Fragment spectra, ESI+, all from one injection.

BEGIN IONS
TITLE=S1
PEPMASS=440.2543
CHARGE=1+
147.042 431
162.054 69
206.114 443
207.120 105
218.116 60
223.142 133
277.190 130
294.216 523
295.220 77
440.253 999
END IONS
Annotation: C25H34N3O4+; most likely C25H33N3O4 as [M+H]+. No structure assigned. Class: Cinnamic acids and derivatives. Confidence 0.94. Retention 2.5 min.
Possible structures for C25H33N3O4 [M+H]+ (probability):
NCCCCN(CCCNC(=O)CCc1ccc(O)cc1)C(=O)C=Cc1ccc(O)cc1 (in silico) (0.13)
O=C(C=Cc1ccc(O)cc1)NCCCCNCCCNC(=O)CCc1ccc(O)cc1 (in silico) (0.09)
something else (0.78)
Fragment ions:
162.054 = C9H8NO2+
206.114 = C7H16N3O4+
218.116 = C13H16NO2+
223.142 = C12H19N2O2+
277.190 = C16H25N2O2+ (C9H9NO2 lost)
294.216 = C16H28N3O2+ (C9H6O2 lost)
440.253 = precursor

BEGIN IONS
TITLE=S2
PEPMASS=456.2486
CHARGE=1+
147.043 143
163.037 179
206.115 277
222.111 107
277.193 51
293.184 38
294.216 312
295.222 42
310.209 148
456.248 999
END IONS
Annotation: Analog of Coumaroyl,Caffeoyl-spermidine (O=C(C=Cc1ccc(O)c(O)c1)NCCCCNCCCNC(=O)C=Cc1ccc(O)cc1); mass difference +2.0157, +H2. Likely C25H33N3O5, observed as [M+H]+. The scaffold is a hypothesis. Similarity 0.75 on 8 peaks. Retention 2.5 min.
Fragment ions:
147.043 = C9H7O2+
222.111 = C12H16NO3+
294.216 = C16H28N3O2+ (C9H6O3 lost)
310.209 = C16H28N3O3+ (C9H6O2 lost)
456.248 = precursor

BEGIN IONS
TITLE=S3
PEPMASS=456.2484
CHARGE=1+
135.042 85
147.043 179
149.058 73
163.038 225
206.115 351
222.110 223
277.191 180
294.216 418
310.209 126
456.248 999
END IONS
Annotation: C25H34N3O5+; most likely C25H33N3O5 as [M+H]+. No structure assigned. Confidence 0.93. Retention 2.5 min.
Fragment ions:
147.043 = C9H7O2+
163.038 = C9H7O3+
277.191 = C16H25N2O2+ (C9H9NO3 lost)
294.216 = C16H28N3O2+ (C9H6O3 lost)
310.209 = C16H28N3O3+ (C9H6O2 lost)
456.248 = precursor

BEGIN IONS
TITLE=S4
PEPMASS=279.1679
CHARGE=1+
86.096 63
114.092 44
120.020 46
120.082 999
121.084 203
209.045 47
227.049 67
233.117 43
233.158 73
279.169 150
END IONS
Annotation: C15H23N2O3+; most likely C15H22N2O3 as [M+H]+. No structure assigned. Class: Carboxylic acids and derivatives. Confidence 0.97. Retention 2.3 min.
Possible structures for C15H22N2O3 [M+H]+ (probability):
Phenylalanylisoleucine, CCC(C)C(NC(=O)C(N)Cc1ccccc1)C(=O)O (0.12)
CC(C)(C)C(NC(=O)C(N)Cc1ccccc1)C(=O)O (0.04)
something else (0.84)
Fragment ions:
86.096 = C5H12N+ (C10H11NO3 lost)
114.092 = C6H12NO+ (C9H11NO2 lost)
120.082 = C8H10N+ (C7H13NO3 lost)
233.117 = C14H17O3+ (CH6N2 lost)
279.169 = precursor

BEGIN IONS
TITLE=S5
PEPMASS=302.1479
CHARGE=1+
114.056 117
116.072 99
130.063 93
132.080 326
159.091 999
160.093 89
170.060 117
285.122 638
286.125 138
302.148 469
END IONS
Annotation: C16H19N3O3, [M+H]+: trp-pro or an isomer (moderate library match). NC(Cc1c[nH]c2ccccc12)C(=O)N1CCCC1C(=O)O. Class: Organic acids and derivatives > Carboxylic acids and derivatives. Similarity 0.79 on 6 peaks. Retention 2.3 min.
Fragment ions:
132.080 = C9H10N+ (C7H10N2O3 lost)
159.091 = C10H11N2+ (C6H9NO3 lost)
170.060 = C11H8NO+ (C5H12N2O2 lost)
285.122 = C16H17N2O3+ (NH3 lost)
302.148 = precursor

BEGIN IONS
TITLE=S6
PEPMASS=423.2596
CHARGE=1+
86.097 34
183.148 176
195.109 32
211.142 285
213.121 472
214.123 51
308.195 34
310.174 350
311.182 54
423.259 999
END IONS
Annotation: C21H35N4O5+; most likely C21H34N4O5 as [M+H]+. No structure assigned. Class: Polypeptides. Confidence 0.97. Retention 1.9 min.
Possible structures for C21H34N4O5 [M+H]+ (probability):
CC(C)CC(N)C(=O)N1CCCC1C(=O)N1CCCC1C(=O)N1CCCC1C(=O)O (in silico) (0.12)
CCC(C)C(N)C(=O)N1CCCC1C(=O)N1CCCC1C(=O)N1CCCC1C(=O)O (in silico) (0.09)
something else (0.79)
Fragment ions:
86.097 = C5H12N+
183.148 = C10H19N2O+
308.195 = C16H26N3O3+ (C5H9NO2 lost)
310.174 = C15H24N3O4+ (C6H11NO lost)
311.182 = C17H27O5+ (C4H8N4 lost)
423.259 = precursor

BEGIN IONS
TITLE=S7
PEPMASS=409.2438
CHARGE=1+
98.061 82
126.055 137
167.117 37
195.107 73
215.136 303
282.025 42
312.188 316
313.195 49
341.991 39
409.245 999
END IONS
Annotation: C20H33N4O5+; most likely C20H32N4O5 as [M+H]+. No structure assigned. Class: Polypeptides. Confidence 0.94. Retention 1.5 min.
Possible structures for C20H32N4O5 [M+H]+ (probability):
CC(C)C(NC(=O)C1CCCN1C(=O)C1CCCN1C(=O)C1CCCN1)C(=O)O (in silico) (0.23)
something else (0.77)
Fragment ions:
98.061 = C5H8NO+
126.055 = C6H8NO2+
167.117 = C9H15N2O+
195.107 = C5H15N4O4+
215.136 = C10H19N2O3+ (C10H14N2O2 lost)
312.188 = C15H26N3O4+ (C5H7NO lost)
409.245 = precursor

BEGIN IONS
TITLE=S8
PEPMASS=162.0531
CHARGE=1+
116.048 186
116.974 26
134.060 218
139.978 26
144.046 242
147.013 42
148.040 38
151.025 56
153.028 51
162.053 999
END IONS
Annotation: The ion is C9H8NO2+. Class: Quinolines and derivatives. May be an in-source fragment. Confidence 1.00. Retention 1.5 min.
Fragment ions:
116.048 = C8H6N+ (CH2O2 lost)
134.060 = C8H8NO+ (CO lost)
144.046 = C9H6NO+ (H2O lost)
148.040 = C8H6NO2+ (CH2 lost)
162.053 = precursor

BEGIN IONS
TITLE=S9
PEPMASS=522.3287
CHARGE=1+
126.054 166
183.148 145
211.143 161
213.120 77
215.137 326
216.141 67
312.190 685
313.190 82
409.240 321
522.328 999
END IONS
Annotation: C26H44N5O6+; most likely C26H43N5O6 as [M+H]+. No structure assigned. Class: Polypeptides. Confidence 0.96. Retention 2.5 min.
Possible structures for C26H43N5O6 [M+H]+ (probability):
CCC(C)C(N)C(=O)N1CCCC1C(=O)N1CCCC1C(=O)N1CCCC1C(=O)NC(C(=O)O)C(C)C (in silico) (0.08)
CC(C)CC(N)C(=O)N1CCCC1C(=O)N1CCCC1C(=O)N1CCCC1C(=O)NC(C(=O)O)C(C)C (in silico) (0.08)
something else (0.84)
Fragment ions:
126.054 = C6H8NO2+
183.148 = C10H19N2O+
211.143 = C11H19N2O2+
213.120 = C5H17N4O5+
215.137 = C10H19N2O3+
313.190 = C19H25N2O2+
409.240 = C20H33N4O5+ (C6H11NO lost)
522.328 = precursor

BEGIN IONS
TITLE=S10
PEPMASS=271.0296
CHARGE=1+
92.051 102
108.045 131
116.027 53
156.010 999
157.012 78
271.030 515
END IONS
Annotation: Level 2: sulfamethizole | C9H10N4O2S2 | [M+H]+ | Cc1nnc(NS(=O)(=O)c2ccc(N)cc2)s1 Stereochemistry is not determined. Class: Benzenoids / Benzene and substituted derivatives. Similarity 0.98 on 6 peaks. Retention 2.2 min.
Fragment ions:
108.045 = C6H6NO+ (C3H5N3OS2 lost)
116.027 = C3H6N3S+ (C6H5NO2S lost)
156.010 = C6H6NO2S+ (*S(=O)(=O)c1ccc(N)cc1)
271.030 = precursor

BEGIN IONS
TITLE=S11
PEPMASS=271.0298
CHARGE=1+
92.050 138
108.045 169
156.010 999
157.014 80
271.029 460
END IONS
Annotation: C9H10N4O2S2, seen as [M+H]+. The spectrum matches sulfamethizole, Cc1nnc(NS(=O)(=O)c2ccc(N)cc2)s1 (MSI level 2). (Benzenoids > Benzene and substituted derivatives). Retention 2.2 min.
Fragment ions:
92.050 = C6H6N+ (*c1ccc(N)cc1)
108.045 = C6H6NO+ (C3H5N3OS2 lost)
156.010 = C6H6NO2S+ (*S(=O)(=O)c1ccc(N)cc1)
271.029 = precursor

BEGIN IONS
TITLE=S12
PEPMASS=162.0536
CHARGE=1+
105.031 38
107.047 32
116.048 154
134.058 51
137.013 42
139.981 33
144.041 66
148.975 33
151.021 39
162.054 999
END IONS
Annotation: The ion is C9H8NO2+. May be an in-source fragment. Confidence 0.98. Retention 1.5 min.
Fragment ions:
105.031 = C7H5O+ (C2H3NO lost)
107.047 = C7H7O+ (C2HNO lost)
116.048 = C8H6N+ (CH2O2 lost)
134.058 = C8H8NO+ (CO lost)
162.054 = precursor

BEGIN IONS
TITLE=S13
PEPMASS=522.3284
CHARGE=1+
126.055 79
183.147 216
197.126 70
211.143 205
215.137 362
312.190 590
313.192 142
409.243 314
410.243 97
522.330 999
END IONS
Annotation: C26H44N5O6+; most likely C26H43N5O6 as [M+H]+. No structure assigned. Class: Polypeptides. Confidence 0.95. Retention 2.5 min.
Possible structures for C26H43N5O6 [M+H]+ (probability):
CCC(C)C(N)C(=O)N1CCCC1C(=O)N1CCCC1C(=O)N1CCCC1C(=O)NC(C(=O)O)C(C)C (in silico) (0.08)
CC(C)CC(N)C(=O)N1CCCC1C(=O)N1CCCC1C(=O)N1CCCC1C(=O)NC(C(=O)O)C(C)C (in silico) (0.08)
something else (0.84)
Fragment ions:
126.055 = C6H8NO2+
211.143 = C11H19N2O2+
522.330 = precursor

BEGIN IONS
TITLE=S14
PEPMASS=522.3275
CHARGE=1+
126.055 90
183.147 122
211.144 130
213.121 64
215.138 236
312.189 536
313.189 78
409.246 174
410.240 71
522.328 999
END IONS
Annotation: C26H44N5O6+; most likely C26H43N5O6 as [M+H]+. No structure assigned. Class: Polypeptides. Confidence 0.96. Retention 2.5 min.
Possible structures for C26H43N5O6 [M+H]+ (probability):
CCC(C)C(N)C(=O)N1CCCC1C(=O)N1CCCC1C(=O)N1CCCC1C(=O)NC(C(=O)O)C(C)C (in silico) (0.08)
CC(C)CC(N)C(=O)N1CCCC1C(=O)N1CCCC1C(=O)N1CCCC1C(=O)NC(C(=O)O)C(C)C (in silico) (0.08)
something else (0.84)
Fragment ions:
126.055 = C6H8NO2+
211.144 = C11H19N2O2+
213.121 = C10H17N2O3+
215.138 = C10H19N2O3+
522.328 = precursor

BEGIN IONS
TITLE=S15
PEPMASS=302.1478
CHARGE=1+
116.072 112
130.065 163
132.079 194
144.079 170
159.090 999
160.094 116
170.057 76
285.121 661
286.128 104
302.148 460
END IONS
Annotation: [M+H]+ of C16H19N3O3: trp-pro, NC(Cc1c[nH]c2ccccc12)C(=O)N1CCCC1C(=O)O, or an isomer much like it. Class: Carboxylic acids and derivatives. Confidence 0.90. Retention 2.3 min.
Possible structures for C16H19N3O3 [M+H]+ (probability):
trp-pro, NC(Cc1c[nH]c2ccccc12)C(=O)N1CCCC1C(=O)O (0.90)
something else (0.10)
Fragment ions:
116.072 = C5H10NO2+ (C11H10N2O lost)
130.065 = C9H8N+ (C7H12N2O3 lost)
132.079 = C9H10N+ (C7H10N2O3 lost)
144.079 = C10H10N+ (C6H10N2O3 lost)
159.090 = C10H11N2+ (C6H9NO3 lost)
170.057 = C6H8N3O3+ (C10H12 lost)
285.121 = C16H17N2O3+ (NH3 lost)
302.148 = precursor

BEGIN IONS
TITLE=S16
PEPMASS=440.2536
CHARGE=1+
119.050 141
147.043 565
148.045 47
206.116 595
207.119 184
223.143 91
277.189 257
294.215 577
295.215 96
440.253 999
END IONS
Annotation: C25H34N3O4+; most likely C25H33N3O4 as [M+H]+. No structure assigned. Class: Cinnamic acids and derivatives. Confidence 0.97. Retention 2.5 min.
Possible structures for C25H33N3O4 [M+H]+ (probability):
NCCCCN(CCCNC(=O)CCc1ccc(O)cc1)C(=O)C=Cc1ccc(O)cc1 (in silico) (0.13)
O=C(C=Cc1ccc(O)cc1)NCCCCNCCCNC(=O)CCc1ccc(O)cc1 (in silico) (0.09)
something else (0.78)
Fragment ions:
119.050 = C8H7O+
147.043 = C9H7O2+
206.116 = C12H16NO2+
223.143 = C12H19N2O2+
277.189 = C16H25N2O2+ (C9H9NO2 lost)
294.215 = C16H28N3O2+ (C9H6O2 lost)
440.253 = precursor

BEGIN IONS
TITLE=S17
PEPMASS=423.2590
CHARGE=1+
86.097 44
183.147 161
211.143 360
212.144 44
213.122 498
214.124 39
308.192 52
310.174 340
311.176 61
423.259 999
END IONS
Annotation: C21H35N4O5+; most likely C21H34N4O5 as [M+H]+. No structure assigned. Class: Polypeptides. Confidence 0.97. Retention 1.9 min.
Possible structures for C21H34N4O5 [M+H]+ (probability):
CC(C)CC(N)C(=O)N1CCCC1C(=O)N1CCCC1C(=O)N1CCCC1C(=O)O (in silico) (0.12)
CCC(C)C(N)C(=O)N1CCCC1C(=O)N1CCCC1C(=O)N1CCCC1C(=O)O (in silico) (0.09)
something else (0.79)
Fragment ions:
86.097 = C5H12N+
183.147 = C10H19N2O+
211.143 = C11H19N2O2+
213.122 = C10H17N2O3+
310.174 = C15H24N3O4+ (C6H11NO lost)
423.259 = precursor

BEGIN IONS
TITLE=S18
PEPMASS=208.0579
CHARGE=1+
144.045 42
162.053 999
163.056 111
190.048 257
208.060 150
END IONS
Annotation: C10H10NO4+; most likely C10H9NO4 as [M+H]+. No structure assigned. Confidence 0.98. Retention 1.5 min.
Possible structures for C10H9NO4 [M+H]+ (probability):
2-(6-hydroxy-2-oxo-1,3-dihydroindol-3-yl)acetic acid, O=C(O)CC1C(=O)Nc2cc(O)ccc21 (0.08)
2-(7-hydroxy-2-oxo-1,3-dihydroindol-3-yl)acetic acid, O=C(O)CC1C(=O)Nc2c(O)cccc21 (0.07)
2-(5-hydroxy-2-oxo-1,3-dihydroindol-3-yl)acetic acid, O=C(O)CC1C(=O)Nc2ccc(O)cc21 (in silico) (0.05)
something else (0.80)
Fragment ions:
144.045 = C9H6NO+ (CH2O2 + H2O lost)
162.053 = C9H8NO2+ (CH2O2 lost)
190.048 = C10H8NO3+ (H2O lost)
208.060 = precursor

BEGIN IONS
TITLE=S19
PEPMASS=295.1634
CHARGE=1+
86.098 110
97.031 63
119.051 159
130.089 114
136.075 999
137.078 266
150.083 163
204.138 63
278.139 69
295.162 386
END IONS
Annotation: C15H23N2O4+; most likely C15H22N2O4 as [M+H]+. No structure assigned. Class: Carboxylic acids and derivatives. Confidence 0.98. Retention 1.8 min.
Possible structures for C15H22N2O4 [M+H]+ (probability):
H-Tyr-Leu-OH, CC(C)CC(NC(=O)C(N)Cc1ccc(O)cc1)C(=O)O (0.15)
H-Tyr-Ile-OH, CCC(C)C(NC(=O)C(N)Cc1ccc(O)cc1)C(=O)O (0.06)
CCCCC(NC(=O)C(N)Cc1ccc(O)cc1)C(=O)O (0.04)
something else (0.75)
Fragment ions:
119.051 = C8H7O+ (C7H16N2O3 lost)
136.075 = C8H10NO+ (C7H13NO3 lost)
204.138 = C13H18NO+ (C2H5NO3 lost)
278.139 = C15H20NO4+ (NH3 lost)
295.162 = precursor

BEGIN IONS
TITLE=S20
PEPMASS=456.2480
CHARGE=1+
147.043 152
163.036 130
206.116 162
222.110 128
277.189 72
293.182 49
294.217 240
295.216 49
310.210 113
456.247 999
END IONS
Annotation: C25H34N3O5+; most likely C25H33N3O5 as [M+H]+. No structure assigned. Confidence 0.96. Retention 2.5 min.
Fragment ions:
147.043 = C9H7O2+
163.036 = C4H7N2O5+
206.116 = C12H16NO2+
277.189 = C16H25N2O2+ (C9H9NO3 lost)
293.182 = C16H25N2O3+ (C9H9NO2 lost)
294.217 = C16H28N3O2+ (C9H6O3 lost)
295.216 = C20H27N2+ (C5H7NO5 lost)
310.210 = C16H28N3O3+ (C9H6O2 lost)
456.247 = precursor

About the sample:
Organism or sample type: Homo sapiens
Acquired on: impact
Sample: material: feces; extract: ethanol-water (9:1); method: C18 reverse phase, ESI positive, Maxis Impact HD; clinical group: healthy; time: day 12
Title: Malawi Legume Study
